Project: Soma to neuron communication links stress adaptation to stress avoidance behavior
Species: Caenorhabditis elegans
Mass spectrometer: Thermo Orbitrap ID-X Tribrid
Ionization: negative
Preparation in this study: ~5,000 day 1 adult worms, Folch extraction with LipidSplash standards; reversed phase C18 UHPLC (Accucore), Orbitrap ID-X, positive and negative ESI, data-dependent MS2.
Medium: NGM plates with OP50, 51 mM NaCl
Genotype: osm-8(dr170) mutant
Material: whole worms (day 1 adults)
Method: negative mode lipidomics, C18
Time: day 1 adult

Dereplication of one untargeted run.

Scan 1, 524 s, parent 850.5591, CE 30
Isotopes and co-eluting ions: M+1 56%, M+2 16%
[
168.0438(3.7%)
224.0703(2.6%)
257.2275(6.4%) (C19H29-)
267.2329(100.0%) (C17H31O2-)
268.2361(6.1%)
301.2171(36.1%) (C20H29O2-)
302.2206(3.3%)
526.2944(2.7%)
776.5231(18.7%) (C44H75NO8P-)
777.5273(3.3%)
]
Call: [M+CH3COO]- of PC 17:1_20:5, C45H78NO8P (rule-based lipid annotation). Chain lengths come from the fragments; sn-positions and double-bond positions are open.

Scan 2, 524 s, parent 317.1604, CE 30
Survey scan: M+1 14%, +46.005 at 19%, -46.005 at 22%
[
57.0346(21.4%) (C3H5O-)
59.0138(100.0%) (C2H3O2-)
87.0087(30.7%) (C3H3O3-)
99.0452(45.6%) (C5H7O2-)
113.0611(22.1%) (C6H9O2-)
161.9051(12.0%)
317.1590(30.7%) (C15H25O7- (precursor))
]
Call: The ion is C15H25O7-.

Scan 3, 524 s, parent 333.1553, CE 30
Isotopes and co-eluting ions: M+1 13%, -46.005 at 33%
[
57.0346(23.8%) (C3H5O-)
59.0139(100.0%) (C2H3O2-)
87.0089(16.7%) (C3H3O3-)
88.9945(16.9%)
113.0610(21.1%) (C6H9O2-)
194.9389(18.7%)
]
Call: The ion is C15H25O8-.

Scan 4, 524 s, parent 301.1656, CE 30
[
59.0138(100.0%) (C2H3O2-)
87.0088(22.6%) (C3H3O3-)
121.0298(31.6%) (C7H5O2-)
301.1658(44.3%) (C15H25O6- (precursor))
]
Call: The ion is C15H25O6-.

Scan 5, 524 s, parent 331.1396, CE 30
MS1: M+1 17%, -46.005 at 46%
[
59.0138(100.0%) (C2H3O2-)
73.0298(8.1%) (C3H5O2-)
87.0090(18.1%) (C3H3O3-)
159.0648(8.4%)
248.1482(7.9%)
271.1194(9.6%) (C13H19O6-)
]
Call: The ion is C15H23O8-.

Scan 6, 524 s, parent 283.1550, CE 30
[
57.0344(76.2%) (C3H5O-)
81.0345(53.8%) (C5H5O-)
83.0504(100.0%) (C5H7O-)
99.0448(60.5%) (C5H7O2-)
139.8613(49.9%)
]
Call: The ion is C15H23O5-.

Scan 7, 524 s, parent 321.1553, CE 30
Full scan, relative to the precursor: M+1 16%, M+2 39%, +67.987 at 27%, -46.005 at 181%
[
51.0628(39.9%)
57.0348(40.8%) (C3H5O-)
59.0137(100.0%) (C2H3O2-)
113.0607(40.6%) (C6H9O2-)
179.1818(36.1%)
]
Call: The ion is C14H25O8-.

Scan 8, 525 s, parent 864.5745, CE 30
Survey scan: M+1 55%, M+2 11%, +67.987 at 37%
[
168.0429(4.9%) (C4H11NO4P-)
224.0696(3.9%)
277.2169(13.3%) (C18H29O2-)
279.1933(3.8%)
279.2329(100.0%) (C18H31O2-)
280.2375(5.1%)
303.2329(86.2%) (C20H31O2-)
303.2748(5.0%)
304.2364(5.2%)
305.2490(12.3%) (C20H33O2-)
504.3101(3.8%)
510.3051(2.7%)
528.3083(3.2%)
582.5735(2.7%)
627.9072(2.4%)
790.5419(29.9%)
791.5417(3.7%)
862.6462(2.7%)
]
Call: Fragments are those of a phosphatidylcholine. Mass fits PC 18:2_20:4, C46H80NO8P, as [M+CH3COO]-. Chain lengths come from the fragments; sn-positions and double-bond positions are open.

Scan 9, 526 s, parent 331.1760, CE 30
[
59.0138(100.0%) (C2H3O2-)
87.0086(12.0%) (C3H3O3-)
99.0847(9.6%)
102.9633(10.5%)
113.0609(9.3%) (C6H9O2-)
143.0721(8.4%) (C7H11O3-)
189.9796(10.1%)
236.7409(9.0%)
255.7557(8.3%)
271.1195(22.9%) (C13H19O6-)
331.1788(10.7%) (C16H27O7- (precursor))
]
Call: The ion is C16H27O7-.

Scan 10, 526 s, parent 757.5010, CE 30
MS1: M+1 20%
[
106.8599(18.4%)
151.0569(16.7%)
267.2339(26.8%)
279.2336(100.0%) (C18H31O2-)
281.2500(20.0%)
486.3352(18.4%) (C30H46O5-•)
757.5026(25.2%) (C41H74O10P- (precursor))
]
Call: Ion C41H74O10P-, likely [M-H]- of C41H75O10P; structure open. Class: Glycerophospholipids.

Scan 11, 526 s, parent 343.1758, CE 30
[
51.0716(21.8%)
53.9629(22.4%)
59.0139(100.0%) (C2H3O2-)
87.0084(28.5%) (C3H3O3-)
]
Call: The ion is C17H27O7-.

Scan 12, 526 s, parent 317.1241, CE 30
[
52.0201(17.2%)
59.0137(100.0%) (C2H3O2-)
73.0294(22.9%) (C3H5O2-)
83.0221(15.4%)
87.0088(34.5%) (C3H3O3-)
87.0451(21.5%) (C4H7O2-)
99.0452(50.1%) (C5H7O2-)
118.9752(16.1%)
147.1797(15.8%)
]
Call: The ion is C14H21O8-.

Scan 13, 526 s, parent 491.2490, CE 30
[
59.0141(100.0%) (C2H3O2-)
87.0087(51.2%) (C3H3O3-)
125.0414(40.0%)
280.9798(41.1%)
355.2552(51.3%)
]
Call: The ion is C23H39O11-. Another ion of the same compound would help confirm this.

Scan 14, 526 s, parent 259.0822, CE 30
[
57.0343(16.2%) (C3H5O-)
59.0139(75.7%) (C2H3O2-)
87.0084(100.0%) (C3H3O3-)
99.0454(29.5%) (C5H7O2-)
178.0523(13.5%)
193.0368(13.8%)
]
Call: The ion is C11H15O7-.

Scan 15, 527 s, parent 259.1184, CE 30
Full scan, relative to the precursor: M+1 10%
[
55.9713(10.9%)
57.0348(23.3%) (C3H5O-)
59.0139(39.8%) (C2H3O2-)
73.0294(14.3%) (C3H5O2-)
87.0085(100.0%) (C3H3O3-)
99.0455(17.4%) (C5H7O2-)
111.0819(15.4%) (C7H11O-)
113.0606(13.4%) (C6H9O2-)
143.0717(13.8%) (C7H11O3-)
259.1194(90.5%) (C12H19O6- (precursor))
]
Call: The ion is C12H19O6-.

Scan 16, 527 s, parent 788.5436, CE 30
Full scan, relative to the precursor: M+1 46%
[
168.0435(7.5%) (C4H11NO4P-)
176.0305(4.1%)
224.0694(6.2%) (C7H15NO5P-)
225.1855(23.7%) (C14H25O2-)
241.2168(8.7%) (C15H29O2-)
253.2171(100.0%) (C16H29O2-)
253.2498(5.1%)
254.2211(3.9%)
265.2171(29.2%) (C17H29O2-)
267.2369(4.2%)
281.0229(5.1%) (C12H10O6P-)
281.2489(69.1%) (C18H33O2-)
281.2861(6.3%)
457.1585(4.4%)
714.5087(37.5%) (C39H73NO8P-)
]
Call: Fragments are those of a phosphatidylcholine. Mass fits PC 16:1_16:1, C40H76NO8P, as [M+CH3COO]-. Double-bond positions are not determined.

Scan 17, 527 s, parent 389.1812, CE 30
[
59.0138(100.0%) (C2H3O2-)
97.0658(7.2%) (C6H9O-)
113.0609(7.2%) (C6H9O2-)
305.2594(7.4%)
329.1667(7.0%)
]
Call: The ion is C18H29O9-.

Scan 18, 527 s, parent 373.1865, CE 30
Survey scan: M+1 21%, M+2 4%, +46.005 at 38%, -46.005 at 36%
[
57.0348(22.9%) (C3H5O-)
59.0138(100.0%) (C2H3O2-)
87.0086(22.5%) (C3H3O3-)
97.0656(26.5%) (C6H9O-)
128.8971(18.9%)
157.1612(19.4%)
248.1849(17.2%)
342.3962(20.1%)
]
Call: The ion is C18H29O8-.

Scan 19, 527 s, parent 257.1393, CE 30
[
57.0345(36.2%) (C3H5O-)
59.0139(52.1%) (C2H3O2-)
60.9233(28.7%)
87.0092(49.4%) (C3H3O3-)
153.0925(67.5%) (C9H13O2-)
215.7540(29.6%)
237.0276(32.6%)
239.0930(28.4%)
257.1400(100.0%) (C13H21O5- (precursor))
]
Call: The ion is C13H21O5-.

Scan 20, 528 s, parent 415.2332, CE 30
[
57.0346(28.4%) (C3H5O-)
59.0139(100.0%) (C2H3O2-)
87.0087(20.1%) (C3H3O3-)
143.0714(23.5%) (C7H11O3-)
415.2291(22.2%) (C21H35O8- (precursor))
]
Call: The ion is C21H35O8-.

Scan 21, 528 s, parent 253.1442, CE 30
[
160.0294(18.6%)
171.1018(22.4%) (C9H15O3-)
202.1055(18.2%)
209.1544(100.0%) (C13H21O2-)
221.8420(19.0%)
241.9912(19.1%)
]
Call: Ion C14H21O4-, likely [M-H]- of C14H22O4; structure open.
Candidates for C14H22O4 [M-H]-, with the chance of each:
  C=C1C(=O)OC(CCCCCCCC)C1C(=O)O (0.28)
  4-methyl-2-octyl-5-oxo-2H-furan-3-carboxylic acid, CCCCCCCCC1OC(=O)C(C)=C1C(=O)O (0.05)
  something else (0.67)

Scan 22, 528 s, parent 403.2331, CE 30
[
59.0139(100.0%) (C2H3O2-)
73.0295(29.8%) (C3H5O2-)
113.0612(36.3%) (C6H9O2-)
289.7116(20.4%)
293.3031(25.3%)
]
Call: The ion is C20H35O8-.

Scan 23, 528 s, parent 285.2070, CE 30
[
59.0139(68.1%) (C2H3O2-)
87.0089(25.6%) (C3H3O3-)
121.0299(33.9%) (C7H5O2-)
164.1030(23.4%)
219.0556(19.7%)
267.1978(29.2%)
285.2054(100.0%) (C16H29O4- (precursor))
]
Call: The ion is C16H29O4-.

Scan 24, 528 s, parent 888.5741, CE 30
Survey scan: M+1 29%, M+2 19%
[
96.9601(27.5%)
175.8933(8.6%)
301.2175(30.3%) (C20H29O2-)
303.2328(100.0%) (C20H31O2-)
305.2490(31.2%) (C20H33O2-)
549.8715(9.5%)
640.6404(8.6%)
814.5374(13.1%) (C47H77NO8P-)
]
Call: phosphatidylcholine; PC 20:4_20:4; C48H80NO8P; [M+CH3COO]-. Chain lengths come from the fragments; sn-positions and double-bond positions are open.

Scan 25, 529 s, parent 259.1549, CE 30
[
57.0346(15.3%) (C3H5O-)
59.0139(48.3%) (C2H3O2-)
68.8794(15.8%)
87.0085(100.0%) (C3H3O3-)
99.0450(23.4%) (C5H7O2-)
111.0814(20.6%) (C7H11O-)
154.8115(13.7%)
259.1564(53.3%) (C13H23O5- (precursor))
]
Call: The ion is C13H23O5-.
